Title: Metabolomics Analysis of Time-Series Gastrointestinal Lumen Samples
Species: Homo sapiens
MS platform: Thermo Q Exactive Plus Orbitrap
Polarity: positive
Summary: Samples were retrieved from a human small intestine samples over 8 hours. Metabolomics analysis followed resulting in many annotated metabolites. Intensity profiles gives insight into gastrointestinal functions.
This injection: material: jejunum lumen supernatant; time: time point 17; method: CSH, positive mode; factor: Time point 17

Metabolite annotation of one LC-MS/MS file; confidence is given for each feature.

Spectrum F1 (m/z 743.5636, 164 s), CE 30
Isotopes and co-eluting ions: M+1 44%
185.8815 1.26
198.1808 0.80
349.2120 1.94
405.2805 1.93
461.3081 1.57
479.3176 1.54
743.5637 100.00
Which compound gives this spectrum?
Not annotated.

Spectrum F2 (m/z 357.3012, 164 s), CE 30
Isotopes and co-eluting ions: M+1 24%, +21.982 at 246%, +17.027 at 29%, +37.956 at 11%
71.0856 20.31
79.0544 11.40
81.0703 48.46 [C6H9+]
83.0857 48.02 [C6H11+]
85.1013 9.72 [C6H13+]
93.0701 20.72 [C7H9+]
95.0858 65.04 [C7H11+]
97.0650 21.53 [C6H9O+]
97.1015 44.51 [C7H13+]
107.0857 29.54 [C8H11+]
109.1018 46.95 [C8H13+]
111.0803 6.51 [C7H11O+]
111.1170 22.25 [C8H15+]
121.1016 80.71 [C9H13+]
123.1174 21.02 [C9H15+]
125.0964 6.30 [C8H13O+]
125.1323 6.06
135.1171 68.95 [C10H15+]
137.1322 7.14 [C10H17+]
139.1118 7.06 [C9H15O+]
149.1327 40.77 [C11H17+]
151.1487 5.59 [C11H19+]
153.1275 7.04 [C10H17O+]
163.1486 10.13 [C12H19+]
247.2432 97.31 [C18H31+]
265.2535 100.00 [C18H33O+]
283.2620 6.37
339.2901 86.91 [C21H39O3+]
Identity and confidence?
Lipid MG 18:1 (C21H40O4, [M+H]+), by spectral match. Belongs to monoacylglycerol.

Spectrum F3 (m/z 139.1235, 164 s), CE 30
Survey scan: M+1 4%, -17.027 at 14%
83.0605 1.97 [C4H7N2+]
97.0762 3.27 [C5H9N2+]
98.0966 8.23 [C6H12N+]
110.0842 3.51
111.0919 3.82 [C6H11N2+]
139.1234 100.00 [precursor]
Annotation?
Composition C8H15N2+; not identified further.

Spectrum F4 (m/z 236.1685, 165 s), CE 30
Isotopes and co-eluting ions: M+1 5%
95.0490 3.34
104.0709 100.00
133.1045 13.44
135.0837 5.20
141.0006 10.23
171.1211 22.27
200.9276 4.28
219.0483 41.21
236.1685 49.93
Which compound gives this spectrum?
No confident match or formula.

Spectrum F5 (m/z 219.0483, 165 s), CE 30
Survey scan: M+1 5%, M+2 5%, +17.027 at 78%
77.0389 7.26 [C6H5+]
82.9450 8.87
89.0597 2.87
95.0495 66.85 [C6H7O+]
105.0451 20.24
141.0010 93.95 [C6H5O2S+]
219.0483 100.00 [precursor]
Identity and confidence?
Composition C12H11O2S+; not identified further. Likely class: Benzene and substituted derivatives.

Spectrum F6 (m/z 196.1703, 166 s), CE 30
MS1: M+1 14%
81.0700 0.64 [C6H9+]
84.0447 1.03 [C4H6NO+]
95.0856 0.79 [C7H11+]
196.1703 100.00 [precursor]
Best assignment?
Composition C12H22NO+; not identified further.

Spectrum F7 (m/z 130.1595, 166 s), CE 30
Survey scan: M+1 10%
74.0966 4.40 [C4H12N+]
88.1124 77.34 [C5H14N+]
130.1595 100.00 [precursor]
Identity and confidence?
Composition C8H20N+; not identified further. Likely class: Organonitrogen compounds.

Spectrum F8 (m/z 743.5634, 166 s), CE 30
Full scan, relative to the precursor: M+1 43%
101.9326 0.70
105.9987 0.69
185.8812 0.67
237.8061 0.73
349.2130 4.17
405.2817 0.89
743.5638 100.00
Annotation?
Unknown.

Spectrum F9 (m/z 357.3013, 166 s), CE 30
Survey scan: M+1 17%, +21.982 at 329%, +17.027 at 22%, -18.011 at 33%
81.0700 49.24 [C6H9+]
83.0857 56.35 [C6H11+]
85.1017 12.93 [C6H13+]
90.9768 51.46
93.0701 22.73 [C7H9+]
95.0858 55.81 [C7H11+]
97.1014 41.87 [C7H13+]
109.1013 20.75 [C8H13+]
121.1018 86.13 [C9H13+]
135.1174 47.34 [C10H15+]
149.1324 19.62 [C11H17+]
199.8438 26.54
220.9348 15.16
247.2434 64.50 [C18H31+]
265.2544 100.00 [C18H33O+]
277.2166 11.90 [C18H29O2+]
302.8685 13.39
339.2899 87.16 [C21H39O3+]
What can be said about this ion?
C21H41O4+; most likely C21H40O4 as [M+H]+. No structure assigned. Likely class: Glycerolipids.

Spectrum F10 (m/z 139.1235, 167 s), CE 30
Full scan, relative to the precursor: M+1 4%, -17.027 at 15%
98.0965 7.69 [C6H12N+]
110.0839 2.95
111.0923 7.23 [C6H11N2+]
139.1235 100.00 [precursor]
Best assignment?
Composition C8H15N2+; not identified further.

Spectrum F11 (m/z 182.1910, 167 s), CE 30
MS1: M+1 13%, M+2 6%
83.0858 6.77 [C6H11+]
100.1127 13.06 [C6H14N+]
139.1232 4.73
141.0256 0.90
182.1911 100.00 [precursor]
What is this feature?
Composition C12H24N+; not identified further.

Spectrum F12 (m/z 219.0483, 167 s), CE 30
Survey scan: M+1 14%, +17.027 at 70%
77.0389 8.17 [C6H5+]
82.9451 22.94
89.0600 3.78
90.9768 10.57
95.0494 66.26 [C6H7O+]
105.0449 22.22
141.0009 100.00 [C6H5O2S+]
219.0483 94.38 [precursor]
Annotation?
Composition C12H11O2S+; not identified further. Likely class: Benzene and substituted derivatives.

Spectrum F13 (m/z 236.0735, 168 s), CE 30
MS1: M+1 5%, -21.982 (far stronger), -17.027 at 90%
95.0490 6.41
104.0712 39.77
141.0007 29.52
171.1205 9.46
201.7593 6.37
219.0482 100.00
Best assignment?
Not annotated.

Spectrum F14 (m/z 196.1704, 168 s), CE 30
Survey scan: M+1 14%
81.0701 0.54 [C6H9+]
84.0446 0.85 [C4H6NO+]
95.0858 0.81 [C7H11+]
196.1703 100.00 [precursor]
What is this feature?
Composition C12H22NO+; not identified further.

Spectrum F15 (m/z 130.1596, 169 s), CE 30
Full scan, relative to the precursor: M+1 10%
74.0966 4.74 [C4H12N+]
88.1124 71.58 [C5H14N+]
130.1596 100.00 [precursor]
Identity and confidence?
Composition C8H20N+; not identified further.

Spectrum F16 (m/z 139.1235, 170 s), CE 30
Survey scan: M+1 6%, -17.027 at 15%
70.0655 1.80 [C4H8N+]
83.0606 3.22 [C4H7N2+]
97.0766 1.82 [C5H9N2+]
98.0967 4.20 [C6H12N+]
110.0840 3.34
111.0919 3.92 [C6H11N2+]
139.1235 100.00 [precursor]
Annotation?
Composition C8H15N2+; not identified further.

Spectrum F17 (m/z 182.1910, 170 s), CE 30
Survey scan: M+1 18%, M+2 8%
78.0538 0.70
83.0859 6.16 [C6H11+]
84.0604 0.89
100.1124 10.37 [C6H14N+]
113.0581 0.75
139.1233 1.78
178.1248 0.71
182.1910 100.00 [precursor]
Which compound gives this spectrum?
Composition C12H24N+; not identified further.

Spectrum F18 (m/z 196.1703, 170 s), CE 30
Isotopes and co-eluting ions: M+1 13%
81.0702 0.89 [C6H9+]
84.0446 0.88 [C4H6NO+]
95.0860 0.81 [C7H11+]
196.1703 100.00 [precursor]
Which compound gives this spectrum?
Composition C12H22NO+; not identified further.

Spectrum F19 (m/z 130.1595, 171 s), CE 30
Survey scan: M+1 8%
74.0966 4.94 [C4H12N+]
86.0968 2.60
88.1124 78.56 [C5H14N+]
130.1595 100.00 [precursor]
Identity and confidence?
Composition C8H20N+; not identified further. Likely class: Organonitrogen compounds.

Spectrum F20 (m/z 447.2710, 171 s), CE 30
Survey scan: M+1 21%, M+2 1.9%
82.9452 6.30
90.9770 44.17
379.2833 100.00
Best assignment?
Unknown.
